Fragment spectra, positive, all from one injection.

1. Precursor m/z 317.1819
strong (>30%): 72.0808 [C4H10N+] 86.0964 [C5H12N+] 129.1022 [C6H13N2O+]
medium (5-30%): 70.0651 [C4H8N+] 83.0603 [C4H7N2+] 84.0443 [C4H6NO+] 84.0808 [C5H10N+] 117.1022 [C5H13N2O+] 131.1180 [C6H15N2O+] 133.0608 [C4H9N2O3+] 157.1335 [C8H17N2O+] 186.0874 [C7H12N3O3+] 186.1236 [C8H16N3O2+] 187.0713 [C7H11N2O4+] 200.1033 [C8H14N3O3+] 204.0979 [C7H14N3O4+] 228.1338 [C10H18N3O3+ (C3H7NO2 lost)] 242.1498 [C11H20N3O3+ (C2H5NO2 lost)] 317.1823 [C13H25N4O5+ precursor]
weak (<5%): 55.0545 [C4H7+] 76.0393 [C2H6NO2+] 90.0550 [C3H8NO2+] 101.0708 147.0767 185.1282 [C9H17N2O2+] 201.0867 [C8H13N2O4+] 211.1078 [C10H15N2O3+] 225.1231 [C11H17N2O3+ (C2H8N2O2 lost)]
ID: Ion C13H25N4O5+, likely [M+H]+ of C13H24N4O5; structure open. Retention 64 s.

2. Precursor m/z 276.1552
strong (>30%): 72.0808 [C4H10N+] 74.0600 [C3H8NO+] 86.0600 [C4H8NO+] 131.0816 [C5H11N2O2+] 159.0764 [C6H11N2O3+]
medium (5-30%): 55.0545 [C4H7+] 56.0497 [C3H6N+] 58.0654 [C3H8N+] 60.0446 [C2H6NO+] 69.0449 [C3H5N2+] 70.0652 [C4H8N+] 84.0445 [C4H6NO+] 86.0964 [C5H12N+] 96.0443 [C5H6NO+] 113.0709 [C5H9N2O+] 118.0863 [C5H12NO2+] 141.0660 [C6H9N2O2+] 159.1127 [C7H15N2O2+] 177.0872 [C6H13N2O4+ (C5H9NO lost)] 187.1077 [C8H15N2O3+ (C3H7NO2 lost)] 258.1447 [C11H20N3O4+ (H2O lost)]
weak (<5%): 120.0806 [C8H10N+] 143.1179 [C7H15N2O+] 219.1336 240.1344 276.1574 [C11H22N3O5+ precursor]
ID: Ion C11H22N3O5+, likely [M+H]+ of C11H21N3O5; structure open. Retention 64 s.
Candidates for C11H21N3O5 [M+H]+, with the chance of each: Gly-Thr-Val, CC(C)C(NC(=O)C(NC(=O)CN)C(C)O)C(=O)O 0.29; Ser-Ala-Val, CC(NC(=O)C(N)CO)C(=O)NC(C(=O)O)C(C)C 0.13; Ala-Ser-Val, CC(N)C(=O)NC(CO)C(=O)NC(C(=O)O)C(C)C 0.03; none of these 0.55

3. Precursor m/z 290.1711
strong (>30%): 72.0808 [C4H10N+] 74.0600 [C3H8NO+] 86.0964 [C5H12N+] 173.1284 [C8H17N2O2+] 201.1235 [C9H17N2O3+ (C3H7NO2 lost)]
medium (5-30%): 55.0545 [C4H7+] 56.0497 [C3H6N+] 70.0652 [C4H8N+] 84.0443 [C4H6NO+] 84.0808 [C5H10N+] 101.0709 [C4H9N2O+] 128.1068 [C7H14NO+] 157.1335 [C8H17N2O+] 171.1128 [C8H15N2O2+] 177.0870 [C6H13N2O4+] 185.1286 [C9H17N2O2+] 187.1439 [C9H19N2O2+] 191.1025 [C7H15N2O4+ (C5H9NO lost)] 215.1388 [C10H19N2O3+ (C2H5NO2 lost)] 272.1601 [C12H22N3O4+ (H2O lost)] 290.1703 [C12H24N3O5+ precursor]
weak (<5%): 110.0964 [C7H12N+] 120.0810 129.1024 [C6H13N2O+] 143.1184 [C7H15N2O+] 155.1185 159.0760 173.0927 [C7H13N2O3+]
ID: Ion C12H24N3O5+, likely [M+H]+ of C12H23N3O5; structure open. Retention 65 s.

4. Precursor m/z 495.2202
strong (>30%): 84.0444 [C4H6NO+] 87.0553 [C3H7N2O+] 120.0809 [C8H10N+]
medium (5-30%): 60.0446 [C2H6NO+] 70.0288 [C3H4NO+] 70.0652 [C4H8N+] 86.0963 [C5H12N+] 88.0393 [C3H6NO2+] 101.0711 [C4H9N2O+] 115.0501 [C4H7N2O2+] 127.0867 [C6H11N2O+] 130.0502 [C5H8NO3+] 133.0608 [C4H9N2O3+] 136.0392 [C7H6NO2+] 147.0764 [C5H11N2O3+] 185.0554 [C7H9N2O4+] 202.0818 [C7H12N3O4+] 207.1130 [C11H15N2O2+] 226.0815 [C9H12N3O4+] 235.1073 [C12H15N2O3+] 244.0934 [C9H14N3O5+] 261.1189 [C9H17N4O5+] 341.1816 [C15H25N4O5+] 348.1510 [C12H22N5O7+]
weak (<5%): 98.0237 [C4H4NO2+] 155.0814 [C7H11N2O2+] 162.0912 [C10H12NO+] 243.1093 [C9H15N4O4+]
ID: Ion C21H31N6O8+, likely [M+H]+ of C21H30N6O8; structure open. Likely class: Polypeptides. Retention 66 s.
Candidates for C21H30N6O8 [M+H]+, with the chance of each: NC(=O)CCC(NC(=O)C(CC(N)=O)NC(=O)C(CO)NC(=O)C(N)Cc1ccccc1)C(=O)O (in silico) 0.24; none of these 0.76

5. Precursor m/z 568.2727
strong (>30%): 70.0652 [C4H8N+] 568.2728 [C24H38N7O9+ precursor]
medium (5-30%): 60.0559 74.0600 [C3H8NO+] 84.0443 [C4H6NO+] 112.0870 [C5H10N3+] 136.0759 [C8H10NO+] 140.0819 [C6H10N3O+] 157.1086 [C6H13N4O+] 241.1297 [C10H17N4O3+] 287.1374
weak (<5%): 71.0492 [C4H7O+] 115.0859 [C5H11N2O+] 119.1277 170.2171 199.1065 269.1256 279.8422 286.1544 [C16H20N3O2+] 315.7722 405.2082 [C15H29N6O7+] 531.2913
ID: Ion C24H38N7O9+, likely [M+H]+ of C24H37N7O9; structure open. Likely class: Polypeptides. Retention 67 s.
Candidates for C24H37N7O9 [M+H]+, with the chance of each: CC(O)C(NC(=O)C(CCC(=O)O)NC(=O)C(N)CCCNC(=N)N)C(=O)NC(Cc1ccc(O)cc1)C(=O)O (in silico) 0.14; CC(O)C(NC(=O)C(N)CCCNC(=N)N)C(=O)NC(CCC(=O)O)C(=O)NC(Cc1ccc(O)cc1)C(=O)O (in silico) 0.04; none of these 0.82

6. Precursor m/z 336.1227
strong (>30%): 56.0498 [C3H6N+] 72.0808 [C4H10N+] 84.0445 [C4H6NO+] 102.0550 [C4H8NO2+] 104.0528 [C4H10NS+] 141.0659 [C6H9N2O2+] 150.0585 [C5H12NO2S+] 159.0765 [C6H11N2O3+] 166.0864 [C9H12NO2+] 187.0714 [C7H11N2O4+]
medium (5-30%): 55.0545 [C4H7+] 61.0109 [C2H5S+] 74.0600 [C3H8NO+] 96.0446 [C5H6NO+] 99.0553 [C4H7N2O+] 110.0964 [C7H12N+] 124.0394 [C6H6NO2+] 127.0861 [C6H11N2O+] 133.0319 [C5H9O2S+] 155.1182 [C8H15N2O+] 173.0920 [C7H13N2O3+] 203.1214 [C9H19N2OS+] 230.0846 [C10H16NO3S+] 231.1159 [C10H19N2O2S+] 237.0900 [C8H17N2O4S+ (C4H5NO2 lost)] 247.1109 [C10H19N2O3S+ (C2H3NO3 lost)] 261.0895 [C10H17N2O4S+ (C2H5NO2 lost)] 272.1609 [C12H22N3O4+ (O2S lost)]
ID: Ion C12H22N3O6S+, likely [M+H]+ of C12H21N3O6S; structure open. Likely class: Carboxylic acids and derivatives. Retention 71 s.
Candidates for C12H21N3O6S [M+H]+, with the chance of each: Gly-Glu-Met, CSCCC(NC(=O)C(CCC(=O)O)NC(=O)CN)C(=O)O 0.48; none of these 0.52

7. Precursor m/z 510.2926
strong (>30%): 84.0808 [C5H10N+] 129.1023 [C6H13N2O+] 510.2939 [C24H40N5O7+ precursor]
medium (5-30%): 72.0808 [C4H10N+] 120.0808 [C8H10N+] 128.1069 [C7H14NO+] 136.0758 [C8H10NO+] 173.1293 [C8H17N2O2+] 230.1505 [C10H20N3O3+] 310.1758 [C15H24N3O4+] 329.2200
weak (<5%): 74.0600 [C3H8NO+] 84.0444 [C4H6NO+] 147.1128 [C6H15N2O2+] 411.2214
ID: Ion C24H40N5O7+, likely [M+H]+ of C24H39N5O7; structure open. Likely class: Polypeptides. Retention 71 s.
Candidates for C24H39N5O7 [M+H]+, with the chance of each: CC(C)C(N)C(=O)NC(C(=O)NC(CCCCN)C(=O)NC(Cc1ccc(O)cc1)C(=O)O)C(C)O (in silico) 0.07; CC(C)C(NC(=O)C(NC(=O)C(N)CCCCN)C(C)O)C(=O)NC(Cc1ccc(O)cc1)C(=O)O (in silico) 0.04; none of these 0.89

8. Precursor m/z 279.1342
strong (>30%): 70.0652 [C4H8N+]
medium (5-30%): 149.0234 [C8H5O3+] 279.1337 [C14H19N2O4+ precursor]
ID: Ion C14H19N2O4+, likely [M+H]+ of C14H18N2O4; structure open. Likely class: Carboxylic acids and derivatives. Retention 72 s.
Candidates for C14H18N2O4 [M+H]+, with the chance of each: prolyltyrosine, O=C(O)C(Cc1ccc(O)cc1)NC(=O)C1CCCN1 0.49; O=CN(C1CCCN1)C(Cc1ccc(O)cc1)C(=O)O 0.03; none of these 0.48

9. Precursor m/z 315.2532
strong (>30%): 121.1012 [C9H13+] 139.1118 [C9H15O+] 203.1275 [C10H19O4+] 259.1901 [C14H27O4+ (piece *OC(=O)CCCCCCCCC(=O)OCCCC)]
medium (5-30%): 55.0545 [C4H7+] 57.0701 [C4H9+ (piece *CCCC)] 67.0544 [C5H7+] 69.0700 [C5H9+] 70.0653 79.0542 [C6H7+] 81.0699 [C6H9+] 83.0493 [C5H7O+] 84.0809 93.0700 [C7H9+] 95.0857 [C7H11+] 97.0654 [C6H9O+] 97.1013 [C7H13+] 107.0856 [C8H11+] 111.1167 [C8H15+] 131.0856 [C10H11+] 149.0957 [C10H13O+] 157.1228 [C9H17O2+ (piece *CCCCC(=O)OCCCC)] 167.1078 185.1168 [C10H17O3+]
weak (<5%): 51.9722 103.9436 305.1086
ID: Level 2: Dibutyl sebacate | C18H34O4 | [M+H]+ | C(=O)(CCCCCCCCC(=O)OCCCC)OCCCC. Compound class: Lipids and lipid-like molecules > Fatty Acyls. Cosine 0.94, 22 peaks. Retention 73 s.

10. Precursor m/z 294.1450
strong (>30%): 120.0808 [C8H10N+] 130.0498 [C5H8NO3+] 147.0766 [C5H11N2O3+]
medium (5-30%): 84.0444 [C4H6NO+] 277.1183 [C14H17N2O4+ (NH3 lost)] 294.1449 [C14H20N3O4+ precursor]
weak (<5%): 101.0708 [C4H9N2O+] 106.0486 165.1017 [C9H13N2O+]
ID: Level 3: C14H19N3O4 | [M+H]+ | Phe-Gln or isomer | C(CC(N)=O)C(NC(=O)C(N)Cc1ccccc1)C(=O)O. Belongs to Carboxylic acids and derivatives. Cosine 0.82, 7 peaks. Retention 74 s.

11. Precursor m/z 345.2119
strong (>30%): 72.0808 [C4H10N+] 86.0964 [C5H12N+] 133.0607 [C4H9N2O3+] 185.1648 [C10H21N2O+]
medium (5-30%): 69.0699 [C5H9+] 70.0652 [C4H8N+] 213.1598 [C11H21N2O2+] 232.1292 [C9H18N3O4+]
weak (<5%): 112.0866 203.2039
ID: Ion C15H29N4O5+, likely [M+H]+ of C15H28N4O5; structure open. Likely class: Polypeptides. Retention 75 s.
Candidates for C15H28N4O5 [M+H]+, with the chance of each: Val-Leu-Asn, CC(C)CC(NC(=O)C(N)C(C)C)C(=O)NC(CC(N)=O)C(=O)O 0.21; Val-Ile-Asn, CCC(C)C(NC(=O)C(N)C(C)C)C(=O)NC(CC(N)=O)C(=O)O 0.08; none of these 0.71

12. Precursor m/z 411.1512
strong (>30%): 136.0758 [C8H10NO+] 173.0558 [C6H9N2O4+] 182.0813 [C9H12NO3+] 239.1015
medium (5-30%): 70.0290 [C3H4NO+] 84.0805 [C5H10N+] 85.0396 [C3H5N2O+] 88.0392 [C3H6NO2+] 91.0540 [C7H7+] 98.0244 [C4H4NO2+] 119.0494 [C8H7O+] 123.0445 [C7H7O2+] 127.0503 [C5H7N2O2+] 145.0605 [C5H9N2O3+] 165.0547 [C9H9O3+] 185.0550 [C7H9N2O4+] 193.0975 [C10H13N2O2+] 230.0779 [C8H12N3O5+] 357.0465
weak (<5%): 50.9547 56.0581 58.0295 [C2H4NO+] 87.0552 [C3H7N2O+]
ID: Ion C17H23N4O8+, likely [M+H]+ of C17H22N4O8; structure open. Likely class: Polypeptides. Retention 75 s.
Candidates for C17H22N4O8 [M+H]+, with the chance of each: NC(CC(=O)O)C(=O)NCC(=O)NCC(=O)NC(Cc1ccc(O)cc1)C(=O)O (in silico) 0.12; NCC(=O)NC(CC(=O)O)C(=O)NCC(=O)NC(Cc1ccc(O)cc1)C(=O)O (in silico) 0.10; none of these 0.78

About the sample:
Source: Homo sapiens
Mass spectrometer: Q Exactive
This injection: treatment: after Trikafta; clinical group: cystic fibrosis
Dataset: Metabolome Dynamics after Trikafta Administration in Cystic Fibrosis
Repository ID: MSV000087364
